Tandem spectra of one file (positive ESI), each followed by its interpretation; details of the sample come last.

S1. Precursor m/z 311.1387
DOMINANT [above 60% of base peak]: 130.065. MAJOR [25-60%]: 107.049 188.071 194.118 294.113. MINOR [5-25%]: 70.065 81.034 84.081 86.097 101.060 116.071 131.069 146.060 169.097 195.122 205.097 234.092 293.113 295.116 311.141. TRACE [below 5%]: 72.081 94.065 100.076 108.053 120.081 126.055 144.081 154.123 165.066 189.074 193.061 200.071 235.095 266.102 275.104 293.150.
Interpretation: Composition C18H19N2O3+; not identified further. Confidence 1.00. Eluted at 2.6 min.
Fragment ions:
- m/z 70.065 C4H8N+
- m/z 72.081 C4H10N+
- m/z 81.034 C5H5O+
- m/z 84.081 C5H10N+
- m/z 86.097 C5H12N+
- m/z 101.060 C5H9O2+
- m/z 107.049 C7H7O+
- m/z 116.071 C5H10NO2+
- m/z 130.065 C9H8N+
- m/z 144.081 C10H10N+
- m/z 146.060 C9H8NO+
- m/z 169.097 C8H13N2O2+
- m/z 188.071 C11H10NO2+
- m/z 200.071 C12H10NO2+
- m/z 205.097 C11H13N2O2+
- m/z 234.092 C16H12NO+ (C2H7NO2 lost)
- m/z 294.113 C18H16NO3+ (NH3 lost)
- m/z 311.141 C18H19N2O3+ precursor

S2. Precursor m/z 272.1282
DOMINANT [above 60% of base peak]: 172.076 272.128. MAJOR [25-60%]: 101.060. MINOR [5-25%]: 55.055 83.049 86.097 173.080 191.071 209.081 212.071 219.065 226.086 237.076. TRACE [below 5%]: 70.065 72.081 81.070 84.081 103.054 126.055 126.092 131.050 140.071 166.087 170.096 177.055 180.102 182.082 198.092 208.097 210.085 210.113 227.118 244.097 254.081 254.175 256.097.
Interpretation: Composition C16H18NO3+; not identified further. Confidence 0.99. Eluted at 2.6 min.
Fragment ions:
- m/z 55.055 C4H7+
- m/z 70.065 C4H8N+
- m/z 83.049 C5H7O+
- m/z 86.097 C5H12N+
- m/z 101.060 C5H9O2+
- m/z 126.055 C6H8NO2+
- m/z 126.092 C7H12NO+
- m/z 131.050 C9H7O+
- m/z 172.076 C11H10NO+
- m/z 177.055 C10H9O3+ (C6H9N lost)
- m/z 191.071 C11H11O3+ (C5H7N lost)
- m/z 198.092 C13H12NO+ (C3H6O2 lost)
- m/z 208.097 C11H14NO3+ (C5H4 lost)
- m/z 212.071 C13H10NO2+ (C3H8O lost)
- m/z 226.086 C14H12NO2+ (C2H6O lost)
- m/z 244.097 C14H14NO3+ (C2H4 lost)
- m/z 256.097 C15H14NO3+ (CH4 lost)
- m/z 272.128 C16H18NO3+ precursor

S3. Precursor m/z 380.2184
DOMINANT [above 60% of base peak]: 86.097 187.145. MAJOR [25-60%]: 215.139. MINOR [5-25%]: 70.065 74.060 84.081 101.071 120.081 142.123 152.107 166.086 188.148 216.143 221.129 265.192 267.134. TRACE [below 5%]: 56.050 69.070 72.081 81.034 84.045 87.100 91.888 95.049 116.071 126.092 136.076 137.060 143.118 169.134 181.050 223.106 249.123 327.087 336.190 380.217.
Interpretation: Ion C19H30N3O5+, likely [M+H]+ of C19H29N3O5; structure open. Class: Polypeptides. Confidence 0.97. Eluted at 2.7 min.
Ranked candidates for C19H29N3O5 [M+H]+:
- 0.44 Thr-Ile-Phe, CCC(C)C(NC(=O)C(N)C(C)O)C(=O)NC(Cc1ccccc1)C(=O)O
- 0.07 Thr-Leu-Phe, CC(C)CC(NC(=O)C(N)C(C)O)C(=O)NC(Cc1ccccc1)C(=O)O
- 0.49 other
Fragment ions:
- m/z 69.070 C5H9+
- m/z 70.065 C4H8N+
- m/z 74.060 C3H8NO+
- m/z 84.081 C5H10N+
- m/z 86.097 C5H12N+
- m/z 101.071 C4H9N2O+
- m/z 120.081 C8H10N+
- m/z 142.123 C8H16NO+
- m/z 152.107 C9H14NO+
- m/z 166.086 C9H12NO2+
- m/z 187.145 C9H19N2O2+
- m/z 215.139 C10H19N2O3+
- m/z 221.129 C12H17N2O2+
- m/z 265.192 C15H25N2O2+
- m/z 267.134 C13H19N2O4+
- m/z 380.217 C19H30N3O5+ precursor

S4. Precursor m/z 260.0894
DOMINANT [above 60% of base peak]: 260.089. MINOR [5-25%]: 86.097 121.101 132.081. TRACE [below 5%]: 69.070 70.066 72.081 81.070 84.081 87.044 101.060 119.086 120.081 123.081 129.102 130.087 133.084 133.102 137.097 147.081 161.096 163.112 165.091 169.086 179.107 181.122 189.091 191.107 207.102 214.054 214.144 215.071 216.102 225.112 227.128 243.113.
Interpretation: Ion C12H15NNaO4+, likely [M+Na]+ of C12H15NO4; structure open. This ion alone may not settle the call. Confidence 0.92. Eluted at 2.8 min.
Fragment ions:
- m/z 69.070 C5H9+
- m/z 70.066 C4H8N+
- m/z 72.081 C4H10N+
- m/z 81.070 C6H9+
- m/z 84.081 C5H10N+
- m/z 86.097 C5H12N+
- m/z 87.044 C4H7O2+
- m/z 101.060 C5H9O2+
- m/z 119.086 C9H11+
- m/z 120.081 C8H10N+
- m/z 121.101 C9H13+
- m/z 123.081 C8H11O+
- m/z 130.087 C6H12NO2+
- m/z 132.081 C9H10N+
- m/z 133.102 C10H13+
- m/z 137.097 C9H13O+
- m/z 147.081 C10H11O+
- m/z 161.096 C11H13O+ (CH2NNaO3 lost)
- m/z 163.112 C11H15O+ (CNNaO3 lost)
- m/z 165.091 C10H13O2+ (C2H2NNaO2 lost)
- m/z 169.086 C9H13O3+ (C3H2NNaO lost)
- m/z 179.107 C11H15O2+ (CNNaO2 lost)
- m/z 189.091 C12H13O2+ (H2NNaO2 lost)
- m/z 191.107 C12H15O2+ (NNaO2 lost)
- m/z 207.102 C12H15O3+ (NNaO lost)
- m/z 260.089 C12H15NNaO4+ precursor

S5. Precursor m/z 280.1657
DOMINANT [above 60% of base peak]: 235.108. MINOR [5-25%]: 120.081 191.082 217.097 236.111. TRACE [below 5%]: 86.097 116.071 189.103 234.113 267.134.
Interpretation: Best ion formula, uncertain: C14H22N3O3+. Confidence 0.86. Eluted at 2.8 min.
Fragment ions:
- m/z 120.081 C8H10N+
- m/z 191.082 C10H11N2O2+ (C4H11NO lost)
- m/z 217.097 C12H13N2O2+ (C2H9NO lost)
- m/z 235.108 C12H15N2O3+ (C2H7N lost)

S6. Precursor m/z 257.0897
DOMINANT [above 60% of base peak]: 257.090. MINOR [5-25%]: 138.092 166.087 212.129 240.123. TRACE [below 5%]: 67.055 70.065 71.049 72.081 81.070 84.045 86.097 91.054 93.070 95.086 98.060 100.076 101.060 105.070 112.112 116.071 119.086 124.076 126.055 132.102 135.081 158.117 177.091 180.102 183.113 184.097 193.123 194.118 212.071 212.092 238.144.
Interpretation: Composition C12H14N2NaO3+; not identified further. This ion alone may not settle the call. Confidence 0.91. Eluted at 2.8 min.
Fragment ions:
- m/z 67.055 C5H7+
- m/z 70.065 C4H8N+
- m/z 71.049 C4H7O+
- m/z 72.081 C4H10N+
- m/z 81.070 C6H9+
- m/z 84.045 C4H6NO+
- m/z 91.054 C7H7+
- m/z 93.070 C7H9+
- m/z 95.086 C7H11+
- m/z 98.060 C5H8NO+
- m/z 100.076 C5H10NO+
- m/z 101.060 C5H9O2+
- m/z 105.070 C8H9+
- m/z 116.071 C5H10NO2+
- m/z 119.086 C9H11+
- m/z 124.076 C7H10NO+
- m/z 126.055 C6H8NO2+
- m/z 135.081 C9H11O+
- m/z 138.092 C8H12NO+
- m/z 166.087 C9H12NO2+ (C3H2NNaO lost)
- m/z 177.091 C11H13O2+ (CHN2NaO lost)
- m/z 180.102 C10H14NO2+ (C2NNaO lost)
- m/z 212.092 C11H13N2NaO+•
- m/z 257.090 C12H14N2NaO3+ precursor

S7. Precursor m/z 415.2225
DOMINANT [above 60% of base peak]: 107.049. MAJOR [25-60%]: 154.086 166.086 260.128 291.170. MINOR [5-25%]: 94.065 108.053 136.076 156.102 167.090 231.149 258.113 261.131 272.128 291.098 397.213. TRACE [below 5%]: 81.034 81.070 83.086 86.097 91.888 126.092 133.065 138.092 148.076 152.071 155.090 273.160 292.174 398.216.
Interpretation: Ion C23H31N2O5+, likely [M+H]+ of C23H30N2O5; structure open. Confidence 0.81. Eluted at 3.4 min.
Fragment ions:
- m/z 94.065 C6H8N+
- m/z 107.049 C7H7O+
- m/z 136.076 C8H10NO+
- m/z 138.092 C8H12NO+
- m/z 154.086 C8H12NO2+
- m/z 156.102 C8H14NO2+
- m/z 166.086 C9H12NO2+
- m/z 231.149 C14H19N2O+
- m/z 258.113 C15H16NO3+
- m/z 260.128 C15H18NO3+
- m/z 272.128 C16H18NO3+
- m/z 273.160 C16H21N2O2+
- m/z 291.098 C14H15N2O5+
- m/z 291.170 C16H23N2O3+
- m/z 397.213 C23H29N2O4+ (H2O lost)

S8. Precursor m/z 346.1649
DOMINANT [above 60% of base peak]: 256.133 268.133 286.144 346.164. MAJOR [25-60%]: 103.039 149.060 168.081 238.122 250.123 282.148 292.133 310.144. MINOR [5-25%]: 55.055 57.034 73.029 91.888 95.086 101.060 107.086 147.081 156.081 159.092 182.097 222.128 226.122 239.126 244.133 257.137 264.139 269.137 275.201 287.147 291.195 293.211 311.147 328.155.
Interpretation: Ion C19H24NO5+, likely [M+H]+ of C19H23NO5; structure open. Confidence 0.90. Eluted at 3.4 min.
Fragment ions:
- m/z 55.055 C4H7+
- m/z 57.034 C3H5O+
- m/z 73.029 C3H5O2+
- m/z 95.086 C7H11+
- m/z 101.060 C5H9O2+
- m/z 103.039 C4H7O3+
- m/z 107.086 C8H11+
- m/z 147.081 C10H11O+
- m/z 149.060 C9H9O2+
- m/z 156.081 C11H10N+
- m/z 168.081 C12H10N+
- m/z 182.097 C13H12N+
- m/z 222.128 C16H16N+
- m/z 226.122 C15H16NO+
- m/z 238.122 C16H16NO+
- m/z 244.133 C15H18NO2+
- m/z 250.123 C17H16NO+ (C2H8O4 lost)
- m/z 256.133 C16H18NO2+ (C3H6O3 lost)
- m/z 264.139 C18H18NO+ (CH6O4 lost)
- m/z 268.133 C17H18NO2+ (C2H6O3 lost)
- m/z 282.148 C18H20NO2+ (CH2O2 + H2O lost)
- m/z 286.144 C17H20NO3+ (C2H4O2 lost)
- m/z 292.133 C19H18NO2+ (3 H2O lost)
- m/z 310.144 C19H20NO3+ (2 H2O lost)
- m/z 328.155 C19H22NO4+ (H2O lost)
- m/z 346.164 C19H24NO5+ precursor
